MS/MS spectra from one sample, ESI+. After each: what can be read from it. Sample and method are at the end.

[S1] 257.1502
data = [(238.1077,5),(211.1804,5),(147.0765,51,"C5H11N2O3+ (C7H10O lost)"),(131.0535,5),(130.0500,88,"C5H8NO3+ (C7H13NO lost)"),(129.0659,40,"C5H9N2O2+ (C7H12O2 lost)"),(128.1071,20,"C7H14NO+ (C5H7NO3 lost)"),(112.0837,8),(111.0806,100,"C7H11O+ (C5H10N2O3 lost)"),(101.0711,20,"C4H9N2O+ (C8H12O3 lost)"),(89.0598,5,"C4H9O2+ (C8H12N2O2 lost)"),(84.0446,33,"C4H6NO+ (C8H15NO3 lost)"),(83.0858,19,"C6H11+ (C6H10N2O4 lost)"),(83.0605,11,"C4H7N2+ (C8H14O4 lost)"),(69.0338,5,"C4H5O+ (C8H16N2O3 lost)"),(55.0548,13,"C4H7+")]
Composition C12H21N2O4+; not identified further. Estimated probability 1.00. Retention time: 1.5 min.

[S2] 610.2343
data = [(495.2617,6),(494.2548,16),(477.2455,7),(476.2465,25,"C23H40O8S+•"),(465.2500,7),(464.2465,25,"C25H38NO5S+ (CH6O6S lost)"),(459.2386,11),(458.2356,32),(447.2385,5),(446.2361,16,"C25H36NO4S+ (CH8O7S lost)"),(352.2353,5),(351.2318,18,"C24H31O2+"),(350.2199,7,"C17H36NO2S2+"),(339.2328,10,"C23H31O2+"),(334.2242,10),(333.2210,60,"C24H29O+"),(332.2088,14,"C17H34NOS2+"),(331.2069,7,"C24H27O+"),(322.2232,7),(321.2213,29,"C23H29O+"),(315.2107,23,"C24H27+"),(303.2095,13,"C23H27+"),(259.1479,5,"C20H19+"),(253.1584,8,"C18H21O+"),(249.1642,7,"C19H21+"),(235.1488,12,"C18H19+"),(227.1432,6,"C16H19O+"),(223.1480,14,"C17H19+"),(210.1360,7),(209.1326,18,"C16H17+"),(208.0640,19,"C7H14NO4S+"),(195.1169,6,"C15H15+"),(135.0807,9,"C9H11O+"),(126.0220,100,"C2H8NO3S+"),(119.0856,6,"C9H11+"),(85.0650,7,"C5H9O+")]
Likely formula C26H43NO11S2 ([M+H]+, ion C26H44NO11S2+). Likely class: Steroids and steroid derivatives. Estimated probability 0.92. Retention time: 1.6 min.

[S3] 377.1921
data = [(377.1889,22,"C16H29N2O8+ (precursor)"),(359.1808,27,"C16H27N2O7+ (H2O lost)"),(342.1745,22),(341.1713,100,"C16H25N2O6+ (2 H2O lost)"),(323.1586,13,"C16H23N2O5+ (3 H2O lost)"),(294.1530,7),(293.1490,89,"C15H21N2O4+ (CH8O4 lost)"),(242.1019,6,"C11H16NO5+ (C5H13NO3 lost)"),(217.1265,5),(216.1234,90,"C10H18NO4+ (C6H11NO4 lost)"),(215.1395,33,"C10H19N2O3+ (C6H10O5 lost)"),(201.1231,16,"C9H17N2O3+ (C7H12O5 lost)"),(198.1126,20,"C10H16NO3+ (C6H13NO5 lost)"),(184.0976,6,"C9H14NO3+ (C7H15NO5 lost)"),(181.0862,4,"C10H13O3+ (C6H16N2O5 lost)"),(180.1021,6,"C10H14NO2+ (C6H15NO6 lost)"),(150.0917,26,"C9H12NO+"),(140.0686,7),(137.0597,44,"C8H9O2+"),(116.0708,40,"C5H10NO2+"),(86.0967,4,"C5H12N+"),(85.0282,7,"C4H5O2+"),(72.0812,15,"C4H10N+")]
Likely formula C16H28N2O8 ([M+H]+, ion C16H29N2O8+). Likely class: Carboxylic acids and derivatives. Estimated probability 0.96. Retention time: 0.7 min.

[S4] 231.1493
data = [(231.1494,100,"C14H19N2O+ (precursor)"),(215.0816,2),(184.1697,5),(179.1068,5),(133.1013,4,"C10H13+ (C4H6N2O lost)"),(122.0682,4),(121.0649,44,"C8H9O+ (C6H10N2 lost)"),(112.0951,4),(111.0918,50,"C6H11N2+ (C8H8O lost)"),(93.0700,3,"C7H9+ (C7H10N2O lost)")]
Composition C14H19N2O+; not identified further. Estimated probability 0.99. Retention time: 1.8 min.

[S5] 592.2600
data = [(574.2523,9,"C26H40NO13+ (H2O lost)"),(429.1957,11),(428.1910,55,"C20H30NO9+ (C6H12O5 lost)"),(417.6740,7),(271.0045,6),(267.1411,11),(266.1388,100,"C14H20NO4+"),(248.1270,25,"C14H18NO3+"),(229.2887,6),(200.1067,33,"C13H14NO+"),(134.9432,6),(127.0231,8,"C2H7O6+"),(105.0700,11,"C8H9+"),(103.9907,6),(85.0282,6,"C4H5O2+"),(75.0443,15,"C3H7O2+"),(50.0323,5)]
Likely formula C26H41NO14 ([M+H]+, ion C26H42NO14+). Likely class: Organooxygen compounds. Estimated probability 0.95. Retention time: 0.7 min.

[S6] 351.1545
data = [(351.1524,14,"C17H23N2O6+ (precursor)"),(333.1445,39,"C17H21N2O5+ (H2O lost)"),(317.1197,12),(316.1171,53,"C17H18NO5+ (H2O + NH3 lost)"),(315.1333,27,"C17H19N2O4+ (2 H2O lost)"),(298.1045,17),(297.1220,14,"C17H17N2O3+ (3 H2O lost)"),(287.1385,11,"C16H19N2O3+ (CH2O2 + H2O lost)"),(271.1072,31,"C15H15N2O3+ (C2H8O3 lost)"),(260.1284,10,"C15H18NO3+ (C2H5NO3 lost)"),(254.0817,12,"C15H12NO3+ (C2H11NO3 lost)"),(242.1172,12,"C15H16NO2+ (C2H7NO4 lost)"),(230.1003,16),(229.0972,100,"C13H13N2O2+ (C4H10O4 lost)"),(205.0969,12,"C11H13N2O2+ (C6H10O4 lost)"),(202.0869,21,"C12H12NO2+ (C5H11NO4 lost)"),(202.0708,43,"C8H12NO5+ (C9H11NO lost)"),(188.0707,84,"C11H10NO2+ (C6H13NO4 lost)"),(186.0914,11,"C12H12NO+ (C5H11NO5 lost)"),(184.0759,8,"C12H10NO+ (C5H13NO5 lost)"),(183.0915,11,"C12H11N2+ (C5H12O6 lost)"),(182.0604,11,"C12H8NO+ (C5H15NO5 lost)"),(170.0599,9,"C11H8NO+ (C6H15NO5 lost)"),(168.0803,21,"C12H10N+ (C5H13NO6 lost)"),(166.0862,12,"C9H12NO2+ (C8H11NO4 lost)"),(156.0799,24,"C11H10N+ (C6H13NO6 lost)"),(156.0656,20,"C7H10NO3+ (C10H13NO3 lost)"),(146.0603,31,"C9H8NO+"),(144.0809,29,"C10H10N+"),(141.0659,8,"C6H9N2O2+"),(132.0807,9,"C9H10N+"),(130.0652,23,"C9H8N+"),(121.0649,8,"C8H9O+"),(120.0806,12,"C8H10N+"),(115.0391,12,"C5H7O3+"),(69.0338,12,"C4H5O+")]
Likely formula C17H22N2O6 ([M+H]+, ion C17H23N2O6+). Estimated probability 0.98. Retention time: 1.5 min.

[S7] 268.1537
data = [(268.1563,9,"C14H22NO4+ (precursor)"),(251.1473,18),(250.1438,100,"C14H20NO3+ (H2O lost)"),(232.1332,4,"C14H18NO2+ (2 H2O lost)"),(177.0073,5),(134.0965,13,"C9H12N+ (C5H10O4 lost)"),(105.0700,35,"C8H9+ (C6H13NO4 lost)"),(99.0442,5,"C5H7O2+ (C9H15NO2 lost)"),(89.0600,5),(73.0288,5,"C3H5O2+ (C11H17NO2 lost)")]
Likely formula C14H21NO4 ([M+H]+, ion C14H22NO4+). Estimated probability 0.94. Retention time: 1.6 min.
Possible structures for C14H21NO4 [M+H]+ (probability): CC1OC(O)C(NCCc2ccccc2)C(O)C1O (in silico) 0.11; 2-methyl-6-(2-phenylethylamino)oxane-3,4,5-triol, CC1OC(NCCc2ccccc2)C(O)C(O)C1O 0.05; none of these 0.84

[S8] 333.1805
data = [(333.1812,52,"C18H25N2O4+ (precursor)"),(299.1849,9),(281.1745,5),(263.1644,5,"C16H23O3+ (C2H2N2O lost)"),(213.1243,14,"C10H17N2O3+ (C8H8O lost)"),(195.1141,16),(190.1223,4,"C12H16NO+ (C6H9NO3 lost)"),(183.1017,5,"C10H15O3+ (C8H10N2O lost)"),(173.1291,6,"C8H17N2O2+ (C10H8O2 lost)"),(172.1334,15,"C9H18NO2+ (C9H7NO2 lost)"),(167.0705,4,"C9H11O3+ (C9H14N2O lost)"),(155.1067,5,"C9H15O2+ (C9H10N2O2 lost)"),(150.0634,15),(149.0599,100,"C9H9O2+ (C9H16N2O2 lost)"),(137.0601,4,"C8H9O2+ (C10H16N2O2 lost)"),(127.1117,5,"C8H15O+"),(121.0649,29,"C8H9O+"),(109.0650,4,"C7H9O+"),(105.0335,8,"C7H5O+"),(99.0442,7,"C5H7O2+"),(95.0494,6,"C6H7O+"),(93.0699,4,"C7H9+"),(89.0600,6),(86.0965,5,"C5H12N+"),(85.0285,5,"C4H5O2+"),(81.0700,4,"C6H9+"),(74.0968,4,"C4H12N+"),(71.0497,5,"C4H7O+")]
Likely formula C18H24N2O4 ([M+H]+, ion C18H25N2O4+). Estimated probability 0.79. Retention time: 1.9 min.

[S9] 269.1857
data = [(269.1857,100,"C14H25N2O3+ (precursor)"),(252.1797,3),(251.1756,18,"C14H23N2O2+ (H2O lost)"),(251.1237,2),(233.1665,2),(233.1183,1),(210.1198,1),(209.1176,1,"C12H17O3+ (C2H8N2 lost)"),(191.1073,1,"C12H15O2+ (C2H10N2O lost)"),(187.1120,1,"C13H15O+ (CH10N2O2 lost)"),(173.0965,1,"C12H13O+ (C2H12N2O2 lost)"),(151.1239,1,"C9H15N2+ (C5H10O3 lost)"),(151.0758,1,"C9H11O2+ (C5H14N2O lost)"),(149.0124,1),(145.1012,1,"C11H13+ (C3H12N2O3 lost)"),(144.0811,2,"C10H10N+ (C4H15NO3 lost)"),(137.1076,1,"C8H13N2+ (C6H12O3 lost)"),(135.0806,1,"C9H11O+ (C5H14N2O2 lost)"),(125.0601,1,"C7H9O2+ (C7H16N2O lost)"),(123.0803,3,"C8H11O+ (C6H14N2O2 lost)"),(121.0650,2,"C8H9O+ (C6H16N2O2 lost)"),(109.0652,1,"C7H9O+ (C7H16N2O2 lost)"),(105.0702,1,"C8H9+ (C6H16N2O3 lost)"),(101.0600,1,"C5H9O2+ (C9H16N2O lost)"),(99.0441,2,"C5H7O2+ (C9H18N2O lost)"),(95.0857,1,"C7H11+ (C7H14N2O3 lost)"),(95.0493,1,"C6H7O+ (C8H18N2O2 lost)"),(93.0703,1,"C7H9+ (C7H16N2O3 lost)"),(81.0701,1,"C6H9+ (C8H16N2O3 lost)"),(73.0288,1,"C3H5O2+ (C11H20N2O lost)"),(71.0496,1,"C4H7O+ (C10H18N2O2 lost)"),(70.0656,1,"C4H8N+ (C10H17NO3 lost)")]
Likely formula C14H24N2O3 ([M+H]+, ion C14H25N2O3+). Estimated probability 0.92. Retention time: 1.8 min.

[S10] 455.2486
data = [(410.2003,6),(375.1918,10),(357.1791,5),(317.1036,6),(312.2315,6),(261.1331,5,"C12H21O6+ (C8H18O5 lost)"),(237.1234,20),(220.0966,12),(199.0963,4,"C10H15O4+"),(195.1223,4,"C8H19O5+"),(192.0652,15),(177.1126,5,"C8H17O4+"),(175.0974,5,"C8H15O4+"),(173.0812,5,"C8H13O4+"),(165.0549,8,"C9H9O3+"),(155.0704,22,"C8H11O3+"),(151.0963,7,"C6H15O4+"),(137.0597,6,"C8H9O2+"),(133.0860,48,"C6H13O3+"),(131.0705,10,"C6H11O3+"),(129.0548,5,"C6H9O3+"),(125.0598,12,"C7H9O2+"),(111.0441,33,"C6H7O2+"),(107.0704,5,"C4H11O3+"),(107.0492,13,"C7H7O+"),(99.0441,38,"C5H7O2+"),(95.0492,4,"C6H7O+"),(90.0631,4),(89.0598,100,"C4H9O2+"),(87.0442,51,"C4H7O2+"),(85.0286,4,"C4H5O2+"),(83.0493,15,"C5H7O+"),(73.0289,7,"C3H5O2+"),(70.0654,5),(69.0339,21,"C4H5O+")]
Composition C20H39O11+; not identified further. Estimated probability 0.94. Retention time: 1.9 min.

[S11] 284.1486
data = [(284.1482,7,"C14H22NO5+ (precursor)"),(267.1418,18),(266.1384,100,"C14H20NO4+ (H2O lost)"),(150.0914,4,"C9H12NO+ (C5H10O4 lost)"),(146.0812,14,"C6H12NO3+ (C8H10O2 lost)"),(122.0681,7),(121.0648,76,"C8H9O+ (C6H13NO4 lost)")]
Likely formula C14H21NO5 ([M+H]+, ion C14H22NO5+). Estimated probability 0.91. Retention time: 0.5 min.

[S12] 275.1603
data = [(258.1507,4),(257.1496,30,"C12H21N2O4+ (H2O lost)"),(240.1228,7,"C12H18NO4+ (H2O + NH3 lost)"),(239.1395,5,"C12H19N2O3+ (2 H2O lost)"),(230.1388,6,"C11H20NO4+ (CH3NO lost)"),(147.0765,51,"C5H11N2O3+ (C7H12O2 lost)"),(130.0863,5,"C6H12NO2+ (C6H11NO3 lost)"),(130.0499,68,"C5H8NO3+ (C7H15NO2 lost)"),(129.0659,44,"C5H9N2O2+ (C7H14O3 lost)"),(128.1070,18,"C7H14NO+ (C5H9NO4 lost)"),(112.0838,7),(111.0805,100,"C7H11O+ (C5H12N2O4 lost)"),(101.0710,20,"C4H9N2O+ (C8H14O4 lost)"),(84.0810,5,"C5H10N+ (C7H13NO5 lost)"),(84.0446,23,"C4H6NO+ (C8H17NO4 lost)"),(83.0857,13,"C6H11+ (C6H12N2O5 lost)"),(83.0606,9,"C4H7N2+ (C8H16O5 lost)"),(55.0548,7,"C4H7+")]
Likely formula C12H22N2O5 ([M+H]+, ion C12H23N2O5+). Likely class: Carboxylic acids and derivatives. Estimated probability 0.99. Retention time: 1.5 min.
Possible structures for C12H22N2O5 [M+H]+ (probability): N(2)-(3-hydroxy-3-methylhexanoyl)-glutamine, CCCC(C)(O)CC(=O)NC(CCC(N)=O)C(=O)O 0.30; 5-amino-2-(3-hydroxyheptanoylamino)-5-oxopentanoic acid, CCCCC(O)CC(=O)NC(CCC(N)=O)C(=O)O (in silico) 0.03; none of these 0.67

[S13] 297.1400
data = [(297.1411,100,"C12H22N2NaO5+ (precursor)"),(281.1201,2),(280.1136,11),(279.1716,2),(279.1330,13,"C12H20N2NaO4+ (H2O lost)"),(278.1781,1),(267.1216,2),(262.1054,4),(252.1225,2),(211.0701,4,"C7H12N2NaO4+ (C5H10O lost)"),(211.0448,5),(195.0383,2,"C6H8N2NaO4+ (C6H14O lost)"),(194.0438,3),(175.0972,3,"C8H15O4+ (C4H7N2NaO lost)"),(169.0839,1,"C7H14NaO3+ (C5H8N2O2 lost)"),(169.0585,13,"C5H10N2NaO3+ (C7H12O2 lost)"),(152.0321,10,"C5H7NNaO3+ (C7H15NO2 lost)"),(151.0482,10,"C5H8N2NaO2+ (C7H14O3 lost)"),(149.0123,3),(139.0394,4,"C7H7O3+ (C5H15N2NaO2 lost)"),(133.0865,1,"C6H13O3+ (C6H9N2NaO2 lost)"),(123.0810,1,"C8H11O+ (C4H11N2NaO4 lost)"),(123.0534,8,"C4H8N2NaO+ (C8H14O4 lost)"),(123.0444,2,"C7H7O2+ (C5H15N2NaO3 lost)"),(121.1014,2,"C9H13+ (C3H9N2NaO5 lost)"),(121.0648,3,"C8H9O+ (C4H13N2NaO4 lost)"),(103.0395,2,"C4H7O3+ (C8H15N2NaO2 lost)"),(97.0651,2,"C6H9O+"),(95.0859,2,"C7H11+"),(89.0601,2,"C4H9O2+"),(87.0443,12,"C4H7O2+"),(85.0287,1,"C4H5O2+"),(81.0704,1,"C6H9+"),(73.0290,1,"C3H5O2+"),(70.0657,2,"C4H8N+"),(69.0704,2,"C5H9+")]
Likely formula C12H22N2O5 ([M+Na]+, ion C12H22N2NaO5+). Likely class: Carboxylic acids and derivatives. Estimated probability 0.93. Retention time: 1.5 min.
Possible structures for C12H22N2O5 [M+Na]+ (probability): N(2)-(3-hydroxy-3-methylhexanoyl)-glutamine, CCCC(C)(O)CC(=O)NC(CCC(N)=O)C(=O)O 0.30; 5-amino-2-(3-hydroxyheptanoylamino)-5-oxopentanoic acid, CCCCC(O)CC(=O)NC(CCC(N)=O)C(=O)O (in silico) 0.05; none of these 0.65

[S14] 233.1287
data = [(233.1288,56,"C13H17N2O2+ (precursor)"),(216.1217,11),(215.1182,75,"C13H15N2O+ (H2O lost)"),(199.0968,12),(192.9798,4),(187.0753,5,"C12H11O2+ (CH6N2 lost)"),(186.1487,10),(181.0863,9),(173.0811,15),(164.9849,6),(140.1071,4,"C8H14NO+ (C5H3NO lost)"),(132.1019,8),(122.0683,9),(121.0649,100,"C8H9O+ (C5H8N2O lost)"),(113.0711,11,"C5H9N2O+ (C8H8O lost)"),(99.0443,4,"C5H7O2+ (C8H10N2 lost)"),(95.0605,12,"C5H7N2+ (C8H10O2 lost)"),(93.0700,5,"C7H9+ (C6H8N2O2 lost)"),(87.1000,13),(86.0966,24,"C5H12N+ (C8H5NO2 lost)"),(86.0317,5),(85.0286,76,"C4H5O2+ (C9H12N2 lost)"),(74.0604,33,"C3H8NO+ (C10H9NO lost)"),(72.0811,13,"C4H10N+ (C9H7NO2 lost)"),(60.0813,7,"C3H10N+ (C10H7NO2 lost)")]
Likely formula C13H16N2O2 ([M+H]+, ion C13H17N2O2+). Estimated probability 0.80. Retention time: 0.7 min.

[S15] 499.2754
data = [(271.0960,8,"C16H15O4+"),(195.1231,4,"C8H19O5+"),(177.1122,7,"C8H17O4+"),(173.0809,6,"C8H13O4+"),(155.0704,21,"C8H11O3+"),(151.0968,5,"C6H15O4+"),(137.0598,19,"C8H9O2+"),(133.0860,48,"C6H13O3+"),(131.0703,7,"C6H11O3+"),(129.0547,5,"C6H9O3+"),(125.0598,8,"C7H9O2+"),(111.0442,25,"C6H7O2+"),(107.0704,4,"C4H11O3+"),(99.0441,35,"C5H7O2+"),(95.0492,5,"C6H7O+"),(89.0598,100,"C4H9O2+"),(87.0442,48,"C4H7O2+"),(83.0494,10,"C5H7O+"),(73.0288,6,"C3H5O2+"),(69.0339,16,"C4H5O+")]
Likely formula C22H42O12 ([M+H]+, ion C22H43O12+). Estimated probability 0.92. Retention time: 2.0 min.
Possible structures for C22H42O12 [M+H]+ (probability): OCCOCCOCCOCCOC1COC2C(OCCOCCOCCOCCO)COC12 0.43; O=C(CCCCC(=O)OCCOCCOCCOCCO)OCCOCCOCCOCCO 0.11; none of these 0.46

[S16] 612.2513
data = [(478.2595,12),(477.2492,8),(461.2516,10),(460.2518,34),(459.2388,11),(448.2516,18,"C25H38NO4S+ (CH8O7S lost)"),(447.2408,8,"C22H39O7S+ (C4H7NO4S lost)"),(352.2363,8),(336.2401,20),(335.2368,60,"C24H31O+"),(334.2239,18),(333.2207,10,"C24H29O+"),(323.2334,15),(322.2243,11),(317.2264,23,"C24H29+"),(316.2135,10),(253.1585,14,"C18H21O+"),(235.1483,25,"C18H19+"),(227.1429,16,"C16H19O+"),(225.1641,8,"C17H21+"),(211.1481,10,"C16H19+"),(210.1371,8),(209.1328,19,"C16H17+"),(208.0647,19,"C7H14NO4S+"),(199.1485,5,"C15H19+"),(197.1332,10,"C15H17+"),(185.1323,9,"C14H17+"),(183.1169,9,"C14H15+"),(171.1172,5,"C13H15+"),(159.1170,5,"C12H15+"),(157.1016,8,"C12H13+"),(145.1017,10,"C11H13+"),(143.0855,8,"C11H11+"),(126.0220,100,"C2H8NO3S+"),(121.1011,8,"C9H13+"),(107.0858,5,"C8H11+")]
Likely formula C26H45NO11S2 ([M+H]+, ion C26H46NO11S2+). Estimated probability 0.94. Retention time: 1.6 min.

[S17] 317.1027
data = [(317.1029,20,"C17H17O6+ (precursor)"),(283.1535,15),(271.0953,7,"C16H15O4+ (CH2O2 lost)"),(265.1430,16),(248.1035,5),(247.1325,4),(207.0654,6,"C11H11O4+ (C6H6O2 lost)"),(183.1013,5),(175.0754,12,"C11H11O2+ (C6H6O4 lost)"),(166.0583,10),(165.0549,100,"C9H9O3+ (C8H8O3 lost)"),(153.0548,6,"C8H9O3+ (C9H8O3 lost)"),(151.0757,18,"C9H11O2+ (C8H6O4 lost)"),(150.0632,20),(149.0599,27,"C9H9O2+ (C8H8O4 lost)"),(147.0441,16,"C9H7O2+ (C8H10O4 lost)"),(137.0598,22,"C8H9O2+ (C9H8O4 lost)"),(123.0441,33,"C7H7O2+ (C10H10O4 lost)"),(121.0648,8,"C8H9O+ (C9H8O5 lost)"),(119.0494,4,"C8H7O+ (C9H10O5 lost)"),(99.0441,9,"C5H7O2+"),(95.0495,5,"C6H7O+"),(69.0338,4,"C4H5O+")]
Likely formula C17H16O6 ([M+H]+, ion C17H17O6+). Estimated probability 0.93. Retention time: 1.8 min.

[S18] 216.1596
data = [(216.1593,38,"C11H22NO3+ (precursor)"),(199.0640,9),(181.0861,10),(173.0811,20),(171.1575,14),(170.1541,100,"C10H20NO+ (CH2O2 lost)"),(167.0708,8),(157.0265,21),(155.0706,28),(153.0911,7,"C9H13O2+ (C2H9NO lost)"),(151.0755,5),(144.1022,8,"C7H14NO2+ (C4H8O lost)"),(139.0754,7,"C8H11O2+ (C3H11NO lost)"),(135.0806,8,"C9H11O+ (C2H11NO2 lost)"),(129.0546,5,"C6H9O3+ (C5H13N lost)"),(126.0548,11),(125.0961,9,"C8H13O+ (C3H9NO2 lost)"),(123.0804,11,"C8H11O+ (C3H11NO2 lost)"),(121.0649,15,"C8H9O+ (C3H13NO2 lost)"),(111.0802,13,"C7H11O+ (C4H11NO2 lost)"),(111.0442,16,"C6H7O2+ (C5H15NO lost)"),(109.0644,13,"C7H9O+ (C4H13NO2 lost)"),(105.0699,17,"C8H9+ (C3H13NO3 lost)"),(98.0604,19,"C5H8NO+ (C6H14O2 lost)"),(97.0648,17,"C6H9O+ (C5H13NO2 lost)"),(95.0856,11,"C7H11+ (C4H11NO3 lost)"),(95.0493,16,"C6H7O+ (C5H15NO2 lost)"),(93.0696,6,"C7H9+ (C4H13NO3 lost)"),(89.0598,4),(86.0966,4,"C5H12N+ (C6H10O3 lost)"),(85.0649,4,"C5H9O+ (C6H13NO2 lost)"),(83.0495,8,"C5H7O+ (C6H15NO2 lost)"),(81.0700,10,"C6H9+ (C5H13NO3 lost)"),(72.0812,7,"C4H10N+ (C7H12O3 lost)"),(70.0656,15,"C4H8N+ (C7H14O3 lost)"),(69.0703,7,"C5H9+ (C6H13NO3 lost)")]
Composition C11H22NO3+; not identified further. Estimated probability 1.00. Retention time: 1.0 min.

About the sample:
Source: Homo sapiens
Instrument: Q Exactive
Sample metadata: time: day 6; material: feces; extract: ethanol-water (9:1); method: C18 reverse phase, positive ESI, Q Exactive
Accession: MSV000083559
